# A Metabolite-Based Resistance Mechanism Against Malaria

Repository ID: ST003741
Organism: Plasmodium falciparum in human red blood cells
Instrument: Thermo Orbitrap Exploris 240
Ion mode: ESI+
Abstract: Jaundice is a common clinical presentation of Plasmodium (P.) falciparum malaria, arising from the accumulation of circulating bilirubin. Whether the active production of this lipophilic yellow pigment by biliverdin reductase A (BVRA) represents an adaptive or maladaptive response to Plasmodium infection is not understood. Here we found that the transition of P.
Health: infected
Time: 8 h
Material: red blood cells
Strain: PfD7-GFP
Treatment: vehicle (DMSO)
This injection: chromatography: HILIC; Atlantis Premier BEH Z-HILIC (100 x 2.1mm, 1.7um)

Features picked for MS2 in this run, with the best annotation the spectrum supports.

spec = Spectrum(spectrum_id=1982, selected_ion_mz=246.2059, z="1+", rt_seconds=110, ce=50, peaks={57.070: (86, "C4H9+"), 59.049: 33, 60.081: (71, "C3H10N+"), 73.028: (71, "C3H5O2+"), 84.081: (77, "C5H10N+"), 85.028: (1000, "C4H5O2+"), 85.065: (103, "C5H9O+"), 102.091: (229, "C5H12NO+"), 106.086: (79, "C4H12NO2+"), 146.117: (180, "C7H16NO2+"), 187.097: 62, 246.206: (330, "C13H28NO3+ (precursor)")})
Interpretation: Best ion formula, uncertain: C13H28NO3+. Confidence 0.84.

spec = Spectrum(spectrum_id=1989, selected_ion_mz=176.0736, z="1+", rt_seconds=111, ce=50, peaks={55.054: (425, "C4H7+"), 58.995: (357, "C2H3S+"), 64.886: 158, 72.081: (697, "C4H10N+"), 86.990: (156, "C3H3OS+ (loss of C4H11NO)"), 87.026: (1000, "C4H7S+ (loss of C3H7NO2)"), 87.966: 148, 105.001: (155, "C3H5O2S+ (loss of C4H9N)"), 158.043: 149})
Interpretation: Likely formula C7H13NO2S ([M+H]+, ion C7H14NO2S+). Class: Carboxylic acids and derivatives. Confidence 0.94.
Ranked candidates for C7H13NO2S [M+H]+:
- 2-propyl-1,3-thiazolidine-4-carboxylic acid, CCCC1NC(C(=O)O)CS1 (14%)
- 2-propan-2-yl-1,3-thiazolidine-4-carboxylic acid, CC(C)C1NC(C(=O)O)CS1 (8%)
- none of these (78%)

spec = Spectrum(spectrum_id=1997, selected_ion_mz=346.2216, z="1+", rt_seconds=111, ce=50, peaks={62.060: (177, "C2H8NO+"), 81.070: (104, "C6H9+"), 84.081: (128, "C5H10N+"), 99.044: (202, "C5H7O2+"), 101.023: (84, "C4H5O3+"), 102.091: (1000, "C5H12NO+"), 123.117: (122, "C9H15+"), 145.049: (564, "C6H9O4+"), 146.117: 39, 206.103: (44, "C8H16NO5+"), 246.134: (125, "C11H20NO5+"), 346.222: (361, "C17H32NO6+ (precursor)")})
Interpretation: Likely formula C17H31NO6 ([M+H]+, ion C17H32NO6+). Confidence 0.91.
Ranked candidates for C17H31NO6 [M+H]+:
- CC1(C)CC(O)CC(C)(C)N1CCOC(=O)CCC(=O)OCCO (in silico) (13%)
- none of these (87%)

spec = Spectrum(spectrum_id=2004, selected_ion_mz=171.1488, z="1+", rt_seconds=111, ce=50, peaks={46.065: (830, "C2H8N+"), 55.054: (392, "C4H7+"), 70.949: 186, 72.044: (1000, "C3H6NO+ (loss of C6H13N)"), 89.071: (587, "C3H9N2O+ (loss of C6H10)"), 131.970: 195, 171.149: (461, "C9H19N2O+ (precursor)")})
Interpretation: 3-Cyclohexyl-1,1-dimethylurea, CN(C)C(=O)NC1CCCCC1; C9H18N2O, [M+H]+. No standard was run. Confidence 0.91.
Ranked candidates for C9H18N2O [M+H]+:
- 3-Cyclohexyl-1,1-dimethylurea, CN(C)C(=O)NC1CCCCC1 (91%)
- none of these (9%)

spec = Spectrum(spectrum_id=2013, selected_ion_mz=304.2993, z="1+", rt_seconds=112, ce=50, peaks={58.065: (381, "C3H8N+"), 91.054: (1000, "C7H7+"), 102.091: 109, 103.095: 57, 212.237: (246, "C14H30N+ (loss of C7H8)"), 304.299: (811, "C21H38N+ (precursor)")})
Interpretation: The ion is C21H38N+. Class: Benzene and substituted derivatives. Confidence 1.00.

spec = Spectrum(spectrum_id=2015, selected_ion_mz=485.3576, z="1+", rt_seconds=112, ce=50, peaks={58.065: (58, "C3H8N+"), 77.034: 48, 81.070: (46, "C6H9+"), 84.081: (103, "C5H10N+"), 92.935: 40, 96.107: 38, 102.091: (1000, "C5H12NO+"), 123.117: (48, "C9H15+"), 184.169: (70, "C11H22NO+"), 302.196: (119, "C15H28NO5+"), 334.724: 39, 485.358: (335, "C26H49N2O6+ (precursor)")})
Interpretation: The ion is C26H49N2O6+. Class: Piperidines. Confidence 0.99.

spec = Spectrum(spectrum_id=2032, selected_ion_mz=258.1695, z="1+", rt_seconds=113, ce=50, peaks={58.065: (1000, "C3H8N+"), 81.070: (161, "C6H9+"), 84.081: (57, "C5H10N+"), 123.117: (181, "C9H15+"), 258.170: (346, "C13H24NO4+ (precursor)")})
Interpretation: The ion is C13H24NO4+. Confidence 1.00.

spec = Spectrum(spectrum_id=2037, selected_ion_mz=228.1954, z="1+", rt_seconds=113, ce=50, peaks={55.054: (598, "C4H7+"), 60.081: (688, "C3H10N+"), 67.054: (1000, "C5H7+"), 95.086: (974, "C7H11+"), 191.915: 532})
Interpretation: The ion is C13H26NO2+. Confidence 1.00.

spec = Spectrum(spectrum_id=2040, selected_ion_mz=199.1801, z="1+", rt_seconds=113, ce=50, peaks={58.065: (380, "C3H8N+"), 74.096: (1000, "C4H12N+"), 100.075: (404, "C5H10NO+ (loss of C6H13N)"), 174.814: 234})
Interpretation: Likely formula C11H22N2O ([M+H]+, ion C11H23N2O+). Class: Organic carbonic acids and derivatives. Confidence 0.91.
Ranked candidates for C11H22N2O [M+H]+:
- 3-cyclohexyl-1,1-diethylurea, CCN(CC)C(=O)NC1CCCCC1 (15%)
- none of these (85%)

spec = Spectrum(spectrum_id=2042, selected_ion_mz=246.1696, z="1+", rt_seconds=113, ce=50, peaks={79.997: 269, 85.029: (1000, "C4H5O2+"), 86.032: 489, 106.087: (339, "C4H12NO2+"), 116.090: 312})
Interpretation: The ion is C12H24NO4+. Confidence 0.96.

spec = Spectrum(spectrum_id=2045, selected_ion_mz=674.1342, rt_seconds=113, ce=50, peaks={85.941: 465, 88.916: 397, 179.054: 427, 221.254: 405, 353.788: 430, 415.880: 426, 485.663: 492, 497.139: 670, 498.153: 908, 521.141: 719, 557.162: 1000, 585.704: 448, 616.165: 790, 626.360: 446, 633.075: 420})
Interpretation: No confident match or formula.

spec = Spectrum(spectrum_id=2049, selected_ion_mz=332.3305, z="1+", rt_seconds=114, ce=50, peaks={58.065: (393, "C3H8N+"), 91.054: (1000, "C7H7+"), 240.269: (240, "C16H34N+ (loss of C7H8)"), 332.331: (572, "C23H42N+ (precursor)")})
Interpretation: [M]+ of C23H42N: Benzyl-dimethyl-tetradecylammonium, CCCCCCCCCCCCCC[N+](C)(C)Cc1ccccc1, or an isomer much like it. Confidence 0.97.
Ranked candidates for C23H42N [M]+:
- Benzyl-dimethyl-tetradecylammonium, CCCCCCCCCCCCCC[N+](C)(C)Cc1ccccc1 (97%)
- none of these (3%)

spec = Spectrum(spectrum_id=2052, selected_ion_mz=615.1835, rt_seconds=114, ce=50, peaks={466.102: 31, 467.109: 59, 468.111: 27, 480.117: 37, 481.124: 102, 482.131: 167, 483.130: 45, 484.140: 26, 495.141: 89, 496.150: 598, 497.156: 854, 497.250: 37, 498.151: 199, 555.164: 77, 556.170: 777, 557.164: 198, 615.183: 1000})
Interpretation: Unassigned.

spec = Spectrum(spectrum_id=2057, selected_ion_mz=88.0754, z="1+", rt_seconds=114, ce=50, peaks={41.974: 142, 43.018: (148, "C2H3O+ (loss of C2H7N)"), 70.065: (521, "C4H8N+ (loss of H2O)"), 88.076: (1000, "C4H10NO+ (precursor)")})
Interpretation: The ion is C4H10NO+. May be an in-source fragment. Confidence 1.00.

spec = Spectrum(spectrum_id=2065, selected_ion_mz=168.0652, z="1+", rt_seconds=115, ce=50, peaks={67.054: (52, "C5H7+"), 94.065: (148, "C6H8N+ (loss of C2H2O3)"), 106.065: 35, 122.060: (131, "C7H8NO+ (loss of CH2O2)"), 150.055: (1000, "C8H8NO2+ (loss of H2O)"), 168.065: (162, "C8H10NO3+ (precursor)")})
Interpretation: Likely formula C8H9NO3 ([M+H]+, ion C8H10NO3+). Class: Pyridines and derivatives. Confidence 1.00.
Ranked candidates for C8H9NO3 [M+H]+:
- Pyridoxal, Cc1ncc(CO)c(C=O)c1O (15%)
- none of these (85%)

spec = Spectrum(spectrum_id=2068, selected_ion_mz=246.2059, z="1+", rt_seconds=115, ce=50, peaks={57.070: (83, "C4H9+"), 60.081: (82, "C3H10N+"), 62.060: (55, "C2H8NO+"), 73.028: (103, "C3H5O2+"), 81.070: 34, 84.081: (75, "C5H10N+"), 85.028: (1000, "C4H5O2+"), 85.065: (71, "C5H9O+"), 102.091: (266, "C5H12NO+"), 106.087: (101, "C4H12NO2+"), 146.117: (188, "C7H16NO2+"), 187.096: 58, 246.207: (304, "C13H28NO3+ (precursor)")})
Interpretation: Best ion formula, uncertain: C13H28NO3+. Confidence 0.84.

spec = Spectrum(spectrum_id=2083, selected_ion_mz=346.2217, z="1+", rt_seconds=116, ce=50, peaks={55.018: 36, 57.070: (67, "C4H9+"), 62.060: (223, "C2H8NO+"), 73.028: 35, 81.070: (124, "C6H9+"), 84.081: (228, "C5H10N+"), 85.065: (82, "C5H9O+"), 88.075: (43, "C4H10NO+"), 99.044: (232, "C5H7O2+"), 101.023: (109, "C4H5O3+"), 102.091: (1000, "C5H12NO+"), 123.117: (97, "C9H15+"), 128.107: (59, "C7H14NO+"), 145.049: (706, "C6H9O4+"), 146.118: (61, "C7H16NO2+"), 206.102: (196, "C8H16NO5+"), 246.133: (415, "C11H20NO5+"), 346.222: (648, "C17H32NO6+ (precursor)")})
Interpretation: Likely formula C17H31NO6 ([M+H]+, ion C17H32NO6+). Confidence 0.92.
Ranked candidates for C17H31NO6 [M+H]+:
- CC1(C)CC(O)CC(C)(C)N1CCOC(=O)CCC(=O)OCCO (in silico) (13%)
- none of these (87%)

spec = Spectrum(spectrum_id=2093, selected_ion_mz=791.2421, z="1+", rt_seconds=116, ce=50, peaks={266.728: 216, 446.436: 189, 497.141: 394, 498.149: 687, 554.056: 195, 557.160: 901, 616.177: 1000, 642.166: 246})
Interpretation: Not annotated.

spec = Spectrum(spectrum_id=2099, selected_ion_mz=304.2993, z="1+", rt_seconds=117, ce=50, peaks={58.065: (387, "C3H8N+"), 81.070: 38, 91.054: (1000, "C7H7+"), 102.091: 131, 103.095: 75, 123.117: (47, "C9H15+"), 212.237: (219, "C14H30N+ (loss of C7H8)"), 304.300: (695, "C21H38N+ (precursor)")})
Interpretation: The ion is C21H38N+. Confidence 1.00.

spec = Spectrum(spectrum_id=2101, selected_ion_mz=485.3574, z="1+", rt_seconds=117, ce=50, peaks={81.070: (83, "C6H9+"), 84.081: (190, "C5H10N+"), 102.091: (1000, "C5H12NO+"), 119.048: (42, "C8H7O+"), 123.117: (77, "C9H15+"), 128.107: (62, "C7H14NO+"), 184.170: (47, "C11H22NO+"), 302.197: (57, "C15H28NO5+"), 391.217: 45, 485.359: (248, "C26H49N2O6+ (precursor)")})
Interpretation: The ion is C26H49N2O6+. Confidence 0.99.

spec = Spectrum(spectrum_id=2102, selected_ion_mz=171.1488, z="1+", rt_seconds=117, ce=50, peaks={46.065: (1000, "C2H8N+"), 55.054: (361, "C4H7+"), 72.044: (921, "C3H6NO+ (loss of C6H13N)"), 83.085: (244, "C6H11+ (*C1CCCCC1)"), 89.071: (634, "C3H9N2O+ (loss of C6H10)"), 171.150: (340, "C9H19N2O+ (precursor)")})
Interpretation: 3-Cyclohexyl-1,1-dimethylurea, CN(C)C(=O)NC1CCCCC1; C9H18N2O, [M+H]+. No standard was run. Class: Organic carbonic acids and derivatives. Confidence 0.92.
Ranked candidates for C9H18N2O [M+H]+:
- 3-Cyclohexyl-1,1-dimethylurea, CN(C)C(=O)NC1CCCCC1 (92%)
- none of these (8%)

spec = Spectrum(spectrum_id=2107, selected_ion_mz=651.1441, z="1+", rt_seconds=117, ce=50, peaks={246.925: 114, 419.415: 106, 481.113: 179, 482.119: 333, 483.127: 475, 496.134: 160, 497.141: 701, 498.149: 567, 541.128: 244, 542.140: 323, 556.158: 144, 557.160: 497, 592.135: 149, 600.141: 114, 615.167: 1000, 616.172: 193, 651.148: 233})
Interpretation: No confident match or formula.

spec = Spectrum(spectrum_id=2112, selected_ion_mz=210.1596, z="1+", rt_seconds=117, ce=50, peaks={82.053: 241, 95.061: (218, "C5H7N2+"), 165.140: 223, 173.830: 154, 193.133: (1000, "C11H17N2O+ (loss of NH3)"), 210.160: (542, "C11H20N3O+ (precursor)")})
Interpretation: Likely formula C11H19N3O ([M+H]+, ion C11H20N3O+). Confidence 0.98.

spec = Spectrum(spectrum_id=2118, selected_ion_mz=150.0547, z="1+", rt_seconds=118, ce=50, peaks={53.038: (75, "C4H5+ (loss of C4H3NO2)"), 65.038: (33, "C5H5+ (loss of C3H3NO2)"), 67.054: (260, "C5H7+ (loss of C3HNO2)"), 79.054: 21, 94.065: (566, "C6H8N+ (loss of C2O2)"), 106.065: (147, "C7H8N+ (loss of CO2)"), 122.060: (306, "C7H8NO+ (loss of CO)"), 150.055: (1000, "C8H8NO2+ (precursor)")})
Interpretation: The ion is C8H8NO2+. Confidence 1.00.

spec = Spectrum(spectrum_id=2126, selected_ion_mz=228.1954, z="1+", rt_seconds=118, ce=50, peaks={55.054: (1000, "C4H7+"), 67.054: (542, "C5H7+"), 83.086: (478, "C6H11+"), 95.086: (951, "C7H11+"), 197.875: 399, 206.920: 458, 208.856: 441})
Interpretation: The ion is C13H26NO2+. Confidence 0.98.

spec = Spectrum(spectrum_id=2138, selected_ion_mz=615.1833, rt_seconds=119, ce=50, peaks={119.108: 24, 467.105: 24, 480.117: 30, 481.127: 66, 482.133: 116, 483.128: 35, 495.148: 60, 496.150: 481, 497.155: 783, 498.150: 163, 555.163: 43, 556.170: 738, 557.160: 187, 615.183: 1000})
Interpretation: No confident match or formula.

spec = Spectrum(spectrum_id=2143, selected_ion_mz=84.0805, z="1+", rt_seconds=119, ce=50, peaks={42.034: (1000, "C2H4N+ (loss of C3H6)"), 54.917: 175, 71.101: 197})
Interpretation: The ion is C5H10N+. May be an in-source fragment. Confidence 1.00.

spec = Spectrum(spectrum_id=2152, selected_ion_mz=168.0651, z="1+", rt_seconds=119, ce=50, peaks={67.054: (51, "C5H7+"), 94.065: (138, "C6H8N+ (loss of C2H2O3)"), 106.065: 39, 122.060: (127, "C7H8NO+ (loss of CH2O2)"), 150.055: (1000, "C8H8NO2+ (loss of H2O)"), 168.065: (182, "C8H10NO3+ (precursor)")})
Interpretation: Likely formula C8H9NO3 ([M+H]+, ion C8H10NO3+). Class: Pyridines and derivatives. Confidence 1.00.
Ranked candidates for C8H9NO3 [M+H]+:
- Pyridoxal, Cc1ncc(CO)c(C=O)c1O (15%)
- none of these (85%)

spec = Spectrum(spectrum_id=2154, selected_ion_mz=246.2059, z="1+", rt_seconds=119, ce=50, peaks={57.070: (78, "C4H9+"), 62.060: (114, "C2H8NO+"), 67.055: (46, "C5H7+"), 73.028: (266, "C3H5O2+"), 84.081: (162, "C5H10N+"), 85.028: (1000, "C4H5O2+"), 85.065: (141, "C5H9O+"), 102.091: (516, "C5H12NO+"), 106.086: (257, "C4H12NO2+"), 123.117: (88, "C9H15+"), 146.117: (531, "C7H16NO2+"), 187.096: 83, 246.206: (847, "C13H28NO3+ (precursor)")})
Interpretation: The ion is C13H28NO3+. Confidence 0.98.
Ranked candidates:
- CC1(C)CC(O)CC(C)(C)N1CCOCCO as [M+H]+ (in silico) (13%)
- CC1(C)CC(O)CC(C)(C)[N+]1(CCO)CCO as [M]+ (4%)
- CC1(C)CC(OCCO)CC(C)(C)N1CCO as [M+H]+ (3%)
- none of these (80%)
